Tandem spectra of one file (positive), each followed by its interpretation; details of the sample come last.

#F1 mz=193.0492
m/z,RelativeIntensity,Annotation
93.0697,281,C7H9+ loss of C3O4
109.0642,217,C7H9O+ loss of C3O3
119.0485,187,C8H7O+ loss of C2H2O3
119.0851,195,
123.0436,193,C7H7O2+ loss of C3H2O2
123.0807,285,
133.0282,326,C8H5O2+ loss of C2H4O2
133.0646,235,
133.1011,586,
135.0805,297,
147.0443,602,C9H7O2+ loss of CH2O2
147.0804,843,
147.1172,502,
149.0228,2496,C8H5O3+ loss of C2H4O
151.0390,314,C8H7O3+ loss of C2H2O
151.0749,371,
151.1121,187,
153.9128,190,
161.0599,324,
163.0767,187,
165.0543,841,C9H9O3+ loss of CO
165.0907,662,
175.0386,1301,C10H7O3+ loss of H2O
175.0749,878,
175.1122,468,
175.1474,268,
180.1733,208,
193.0492,10000,C10H9O4+ (precursor)
Result: The ion is C10H9O4+. Elutes at 940 s.

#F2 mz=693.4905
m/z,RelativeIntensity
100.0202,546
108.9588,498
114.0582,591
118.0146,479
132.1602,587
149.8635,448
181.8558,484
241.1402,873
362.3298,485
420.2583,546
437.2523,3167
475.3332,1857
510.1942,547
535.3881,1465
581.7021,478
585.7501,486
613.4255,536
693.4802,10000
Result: Not annotated. Elutes at 726 s.

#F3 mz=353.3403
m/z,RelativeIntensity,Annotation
69.0695,5019,C5H9+
71.0851,910,C5H11+
81.0694,2370,C6H9+
83.0851,4277,C6H11+
85.0646,535,C5H9O+
95.0850,5600,C7H11+
97.1007,4973,C7H13+
107.0850,1420,C8H11+
109.1007,10000,C8H13+
111.1163,4526,C8H15+
121.1006,1783,C9H13+
123.1164,6854,C9H15+
125.1320,1510,C9H17+
127.1113,1726,C8H15O+
135.1164,1841,C10H15+
137.1321,4277,C10H17+
149.1321,2489,C11H17+
151.1477,4432,C11H19+
163.1480,1363,C12H19+ loss of C11H26O2
165.1633,1612,C12H21+ loss of C11H24O2
177.1635,1191,C13H21+ loss of C10H24O2
179.1789,967,C13H23+ loss of C10H22O2
191.1787,2487,C14H23+ loss of C9H22O2
193.1944,934,C14H25+ loss of C9H20O2
205.1944,625,
207.2099,593,C15H27+ loss of C8H18O2
233.2248,1015,
303.3040,673,C22H39+ loss of CH6O2
Result: Ion C23H45O2+, likely [M+H]+ of C23H44O2; structure open. Elutes at 652 s.

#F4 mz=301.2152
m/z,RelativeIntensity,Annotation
109.1007,126,
121.1006,162,
159.0799,164,
173.0956,306,
187.1112,10000,C13H15O+ loss of C7H14O
188.1145,711,
193.1217,550,C12H17O2+ loss of C8H12
199.1111,700,C14H15O+ loss of C6H14O
201.1268,614,C14H17O+ loss of C6H12O
207.1373,269,
213.1269,310,
223.1478,103,
227.1425,123,
231.1373,467,C15H19O2+ loss of C5H10
241.1585,304,
241.1939,320,
245.1524,134,
255.2101,297,
259.1681,109,
283.2046,443,C20H27O+ loss of H2O
301.2151,8110,C20H29O2+ (precursor)
Result: Ion C20H29O2+, likely [M+H]+ of C20H28O2; structure open. Elutes at 558 s.

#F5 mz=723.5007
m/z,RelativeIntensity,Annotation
92.0322,192,
92.9906,172,
107.9201,214,
137.0959,185,
163.9438,212,
180.1674,172,
189.1105,186,
193.0563,177,
209.1133,820,C10H18NaO3+
210.0139,198,
211.0933,3218,C9H16NaO4+
227.1273,814,C12H19O4+
241.1405,691,C11H22NaO4+
249.1086,287,
413.2529,511,C22H37O7+
427.3601,186,
435.2332,5361,C22H36NaO7+
467.2612,1852,C23H40NaO8+
481.3873,2113,C29H53O5+
483.3633,273,
503.3676,2688,C29H52NaO5+
505.3474,3589,C28H50NaO6+
524.9810,178,
535.3945,2913,C30H56NaO6+ loss of C9H16O4
572.2093,179,
603.4506,215,
691.4718,10000,C38H68NaO9+ loss of CH4O
723.4973,4229,C39H72NaO10+ (precursor)
Result: Ion C39H72NaO10+, likely [M+Na]+ of C39H72O10; structure open. Elutes at 708 s.

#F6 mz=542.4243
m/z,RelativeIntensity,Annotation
57.0334,737,C3H5O+
59.0493,8745,C3H7O+
71.0853,1403,C5H11+
81.9745,719,
101.0951,1654,C6H13O+
103.0381,829,C4H7O3+
107.9713,748,
113.1449,782,
115.0744,1148,C6H11O2+
117.0903,10000,C6H13O2+
159.1367,1813,C9H19O2+
168.0408,668,
175.1316,2622,C9H19O3+
183.9262,816,
185.0453,767,
233.1718,728,
249.0870,782,
329.1785,667,C13H29O9+
400.9828,737,
432.2085,785,
444.1569,778,
467.2878,771,
495.4119,1023,
527.9942,1823,
Result: Ion C27H60NO9+, likely [M+NH4]+ of C27H56O9; structure open. Class: Organooxygen compounds. Elutes at 562 s.
Candidates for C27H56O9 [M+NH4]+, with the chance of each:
CCCOC(C)COC(C)COC(C)COC(C)COC(C)COC(C)COC(C)COC(C)CO (0.21)
CC(O)COC(C)COC(C)COC(C)COC(C)COC(C)COC(C)COC(C)COC(C)C (in silico) (0.15)
none of these (0.64)

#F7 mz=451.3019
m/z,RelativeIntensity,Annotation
195.0624,126,C8H12NaO4+
323.1819,1451,C16H28NaO5+ loss of C8H16O
324.1852,277,
451.3018,10000,C24H44NaO6+ (precursor)
Result: The ion is C24H44NaO6+. Elutes at 600 s.

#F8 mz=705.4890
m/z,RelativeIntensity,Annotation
90.8932,498,
108.1200,502,
109.1002,792,C8H13+
152.8465,543,
186.0788,486,
189.1107,982,C9H17O4+
195.0985,3207,C9H16NaO3+
211.0934,4446,C9H16NaO4+
227.1274,2378,C12H19O4+
249.1094,1240,C12H18NaO4+
317.1719,596,C17H26NaO4+
399.2338,932,C19H36NaO7+
421.2180,9964,C21H34NaO7+
495.3998,2431,C28H56NaO5+
517.3841,10000,C30H54NaO5+ loss of C9H16O4
533.3775,8652,
598.0428,502,
626.0563,905,
656.3796,588,
Result: The ion is C39H70NaO9+. This ion alone may not settle the call. Elutes at 706 s.

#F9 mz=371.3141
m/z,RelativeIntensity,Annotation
57.0703,272,C4H9+ from *CCCC
71.0851,681,C5H11+
81.0693,206,
89.0593,258,
95.0849,270,
101.0592,2009,C5H9O2+
107.0849,197,
109.1004,331,
111.0435,1094,C6H7O2+
121.1003,186,
129.0542,6113,C6H9O3+
133.0851,250,
147.0647,10000,C6H11O4+
149.1312,306,
159.1158,192,
198.1270,1196,
259.0742,948,
353.2807,231,
Result: [M+H]+ of Di(2-ethylhexyl) adipate (C22H42O4); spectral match. CCCCC(CC)COC(=O)CCCCC(=O)OCC(CC)CCCC. Elutes at 675 s.

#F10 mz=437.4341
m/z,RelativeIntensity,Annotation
57.0704,1039,C4H9+
69.0694,7095,C5H9+
71.0851,1881,C5H11+
81.0694,1606,C6H9+
83.0850,7295,C6H11+
85.0647,911,C5H9O+
85.1008,1830,C6H13+
95.0849,5000,C7H11+
97.1006,7793,C7H13+
109.1006,10000,C8H13+
111.1162,9287,C8H15+
123.1162,7402,C9H15+
125.1320,3555,C9H17+
127.1114,1449,C8H15O+
135.1161,556,C10H15+
137.1318,5815,C10H17+
139.1476,970,C10H19+
149.1318,2255,C11H17+
151.1475,7188,C11H19+
153.1630,733,C11H21+
163.1476,771,C12H19+
165.1632,2502,C12H21+
177.1632,765,C13H21+
179.1787,1133,C13H23+
191.1789,2041,C14H23+
193.1939,1306,C14H25+
207.2099,592,C15H27+
233.2257,827,C17H29+
Result: The ion is C29H57O2+. Elutes at 710 s.

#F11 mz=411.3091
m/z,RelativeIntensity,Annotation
67.0539,394,
69.0695,2515,C5H9+
71.0851,492,C5H11+
81.0695,1561,C6H9+
83.0850,334,
85.0647,282,
85.1006,367,
95.0849,944,C7H11+
109.0643,592,C7H9O+
109.1008,1432,C8H13+
111.1164,10000,C8H15+
113.0958,405,C7H13O+
119.0848,331,
121.1006,388,
123.1166,370,
127.0750,2153,C7H11O2+
129.1270,3464,C8H17O+
133.1009,271,
135.1164,316,
147.1165,480,C11H15+
155.0699,5811,C8H11O3+
165.1271,342,
173.0804,3403,C8H13O4+
173.1172,500,C9H17O3+
240.2311,665,
255.1703,494,
265.1789,627,C16H25O3+ loss of C8H18O2
393.2802,551,
Result: The ion is C24H43O5+. Elutes at 599 s.

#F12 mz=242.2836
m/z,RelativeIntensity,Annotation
71.0853,70,C5H11+ loss of C11H25N
85.1006,78,C6H13+ loss of C10H23N
242.2834,10000,C16H36N+ (precursor)
Result: The ion is C16H36N+. Class: Organonitrogen compounds. Elutes at 517 s.

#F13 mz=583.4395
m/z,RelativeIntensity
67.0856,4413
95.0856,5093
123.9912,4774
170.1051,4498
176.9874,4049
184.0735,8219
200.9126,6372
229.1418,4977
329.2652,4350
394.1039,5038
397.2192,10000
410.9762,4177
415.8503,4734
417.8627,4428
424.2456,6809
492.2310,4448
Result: No annotation. Elutes at 578 s.

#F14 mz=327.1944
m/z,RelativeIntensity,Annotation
81.0695,510,C6H9+
95.0852,710,C7H11+
97.1008,320,C7H13+
109.1008,705,C8H13+
123.0803,444,C8H11O+
123.1167,343,C9H15+
129.0543,2285,C6H9O3+ loss of C15H18
153.0696,865,C12H9+ loss of C9H18O3
171.0800,370,C12H11O+ loss of C9H16O2
215.1062,455,C14H15O2+ loss of C7H12O
217.1945,622,
225.2209,1427,
229.1012,454,C18H13+ loss of C3H14O3
233.0356,1563,
235.2052,811,
251.0461,636,
253.2162,336,
257.1533,317,C17H21O2+ loss of C4H6O
269.1531,7131,C18H21O2+ loss of C3H6O
270.1566,758,
283.1700,480,
284.1767,383,
285.1504,504,
285.1843,7830,C19H25O2+ loss of C2H2O
286.1879,927,
299.2004,438,C20H27O2+ loss of CO
309.1847,2008,C21H25O2+ loss of H2O
327.1949,10000,C21H27O3+ (precursor)
Result: The ion is C21H27O3+. Elutes at 572 s.

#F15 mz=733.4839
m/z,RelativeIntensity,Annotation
111.1169,127,C8H15+
119.9943,53,
129.1274,105,
133.0004,55,
195.0622,169,C8H12NaO4+
208.2649,52,
246.7710,58,
259.9460,52,
298.3039,179,
305.1728,104,
306.9132,58,
323.1818,3159,C16H28NaO5+
324.1848,633,
357.3158,55,
433.2908,2410,C24H42NaO5+
434.2948,747,
451.3011,98,
492.3204,51,
605.3641,1559,C32H54NaO9+ loss of C8H16O
606.3678,706,
626.9384,52,
733.4828,10000,C40H70NaO10+ (precursor)
Result: Ion C40H70NaO10+, likely [M+Na]+ of C40H70O10; structure open. Elutes at 667 s.

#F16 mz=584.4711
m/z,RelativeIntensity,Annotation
50.9144,439,
55.0322,400,
59.0467,2223,
59.0496,10000,C3H7O+
64.0392,388,
83.0850,1639,C6H11+
89.0591,2191,C4H9O2+
99.0798,692,C6H11O+
101.0956,7656,C6H13O+
117.0906,8218,C6H13O2+
133.0854,1843,C6H13O3+
135.1009,754,C6H15O3+
141.8500,632,
149.9907,455,
159.1376,2759,C9H19O2+
175.1332,1223,C9H19O3+
213.1112,411,C11H17O4+
215.2640,431,
233.1745,1127,C12H25O4+
243.7648,431,
270.2743,1181,
402.3538,436,
438.4005,449,
538.8695,455,
540.4953,500,
Result: Ion C30H66NO9+, likely [M+NH4]+ of C30H62O9; structure open. Class: Organooxygen compounds. Elutes at 638 s.

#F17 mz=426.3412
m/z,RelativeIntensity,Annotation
53.0157,959,
55.9938,902,
59.0466,1685,
59.0495,8982,C3H7O+
59.9702,937,
60.0703,809,
73.0643,10000,C4H9O+
83.0854,1984,C6H11+
87.0436,1964,C4H7O2+
101.0954,7493,C6H13O+
116.0594,1087,
117.0905,9547,C6H13O2+
121.1273,1067,
131.1061,5401,C7H15O2+
141.8895,1030,
148.9176,1164,
159.1375,1813,C9H19O2+
175.1333,1475,
228.8702,1074,
230.1483,1108,
279.8917,990,
344.2207,1935,
393.1696,1073,
407.9953,2488,
426.3391,3616,C21H48NO7+ (precursor)
Result: Ion C21H48NO7+, likely [M+NH4]+ of C21H44O7; structure open. Class: Organooxygen compounds. Elutes at 508 s.
Candidates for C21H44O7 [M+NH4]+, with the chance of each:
CC(O)COC(C)COC(C)COC(C)COC(C)COC(C)COC(C)C (in silico) (0.12)
CC(C)OC(C)COC(C)COC(C)COC(C)COC(C)COC(C)CO (0.09)
none of these (0.79)

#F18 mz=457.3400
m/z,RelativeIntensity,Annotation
120.9656,7417,
138.9760,234,
171.0129,122,
233.0904,10000,C8H19NaO4P+
234.0940,248,
251.1010,1184,
274.1168,266,
345.2151,6421,C16H35NaO4P+ loss of C8H16
346.2185,345,
363.2256,527,
386.2415,194,
399.1917,248,
457.3462,4526,
Result: Tris(2-ethylhexyl)phosphate, C24H51O4P, [M+Na]+, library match (level 2). SMILES CCCCC(CC)COP(=O)(OCC(CC)CCCC)OCC(CC)CCCC. Elutes at 718 s.

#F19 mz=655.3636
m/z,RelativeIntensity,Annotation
109.1000,131,
125.0942,103,
189.1107,215,
209.1140,437,C10H18NaO3+
211.0932,1455,C9H16NaO4+
227.1268,834,C12H19O4+
229.1401,130,
241.1407,323,
249.1094,292,
261.0401,135,
327.0770,193,
328.0797,258,
329.0815,131,
405.2489,112,
413.2508,527,
435.2336,4775,C22H36NaO7+
437.2126,2542,C21H34NaO8+
467.2601,1221,C23H40NaO8+ loss of C9H16O4
623.3371,10000,C31H52NaO11+ loss of CH4O
655.3655,1608,C32H56NaO12+ (precursor)
Result: Ion C32H56NaO12+, likely [M+Na]+ of C32H56O12; structure open. Elutes at 555 s.

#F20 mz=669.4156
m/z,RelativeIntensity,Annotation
109.0986,392,
112.9380,184,
119.0833,190,
137.0935,354,
155.1048,151,
195.0987,825,C9H16NaO3+
209.1146,692,C10H18NaO3+
211.1297,179,
229.1398,217,
241.1400,1825,C11H22NaO4+
243.1564,382,
257.1731,201,
281.1705,191,
397.2568,1160,C22H37O6+
399.2989,247,
411.2732,843,C23H39O6+
429.2829,291,
437.7413,180,
443.2989,335,
451.2648,10000,C23H40NaO7+
452.2683,400,
487.1804,248,
497.3064,6377,C25H46NaO8+ loss of C9H16O3
498.3101,282,
511.3225,218,
561.6132,173,
637.3960,222,
669.4159,7700,C34H62NaO11+ (precursor)
Result: Ion C34H62NaO11+, likely [M+Na]+ of C34H62O11; structure open. Elutes at 626 s.

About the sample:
Source given for the study: environmental samples
Acquired on: LTQ Orbitrap Elite
Sample: latitude and longitude as deposited: 32.58 N, 117.13 W; setting: coastal air; site: Imperial Beach; method: LC-MS/MS positive mode, LTQ Orbitrap Elite; material: aerosol
Data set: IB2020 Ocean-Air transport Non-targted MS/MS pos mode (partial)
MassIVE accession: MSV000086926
